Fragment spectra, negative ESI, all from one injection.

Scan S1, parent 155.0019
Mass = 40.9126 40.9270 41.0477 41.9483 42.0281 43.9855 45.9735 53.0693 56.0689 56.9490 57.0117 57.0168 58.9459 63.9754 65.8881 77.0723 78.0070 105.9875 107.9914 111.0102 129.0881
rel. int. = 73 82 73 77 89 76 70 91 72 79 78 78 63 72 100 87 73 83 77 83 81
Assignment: Not annotated. Retention 6.1 min. Energy setting: 77.

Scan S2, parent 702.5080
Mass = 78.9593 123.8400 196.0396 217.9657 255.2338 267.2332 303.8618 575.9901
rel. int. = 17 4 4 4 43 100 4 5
ann = [O3P-] - - - [C16H31O2-] [C17H31O2-] - -
Assignment: C38H73NO8P-; most likely C38H74NO8P as [M-H]-. No structure assigned. Likely class: Glycerophospholipids. (p = 0.99). Retention 6.1 min. Energy setting: 77.

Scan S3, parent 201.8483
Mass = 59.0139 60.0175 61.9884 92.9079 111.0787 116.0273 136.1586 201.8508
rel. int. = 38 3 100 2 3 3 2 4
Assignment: Not annotated. Retention 6.1 min. Energy setting: 77.

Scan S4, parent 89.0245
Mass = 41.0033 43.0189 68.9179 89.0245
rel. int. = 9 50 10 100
ann = [C2HO- (loss of CH4O2)] [C2H3O- (loss of CH2O2)] - [precursor]
Assignment: Ion formula C3H5O3-; adduct and structure open. (p = 1.00). Retention 6.1 min. Energy setting: 77.

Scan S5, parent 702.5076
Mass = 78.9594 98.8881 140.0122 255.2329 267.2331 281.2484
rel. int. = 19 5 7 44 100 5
ann = [O3P-] - [C2H7NO4P-] [C16H31O2-] [C17H31O2-] [C18H33O2-]
Assignment: phosphatidylethanolamine; PE 16:0_17:1; C38H74NO8P; [M-H]-. Retention 6.2 min. Energy setting: 77.

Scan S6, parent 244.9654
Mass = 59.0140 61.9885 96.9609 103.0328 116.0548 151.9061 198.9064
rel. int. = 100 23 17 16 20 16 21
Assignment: No confident match or formula. Retention 6.2 min. Energy setting: 77.

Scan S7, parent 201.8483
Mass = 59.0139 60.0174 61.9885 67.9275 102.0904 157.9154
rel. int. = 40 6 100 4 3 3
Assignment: Unknown. Retention 6.2 min. Energy setting: 77.

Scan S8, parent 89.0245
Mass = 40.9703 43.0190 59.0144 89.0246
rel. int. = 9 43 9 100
ann = - [C2H3O- (loss of CH2O2)] [C2H3O2- (loss of CH2O)] [precursor]
Assignment: Ion formula C3H5O3-; adduct and structure open. (p = 1.00). Retention 6.2 min. Energy setting: 77.

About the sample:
Organism or sample type: Escherichia coli
MS platform: Thermo Orbitrap Exploris 240
Dose: 4x MIC
Time: 2 h
Material: bacterial cell pellet
Strain: clinical isolate
Sample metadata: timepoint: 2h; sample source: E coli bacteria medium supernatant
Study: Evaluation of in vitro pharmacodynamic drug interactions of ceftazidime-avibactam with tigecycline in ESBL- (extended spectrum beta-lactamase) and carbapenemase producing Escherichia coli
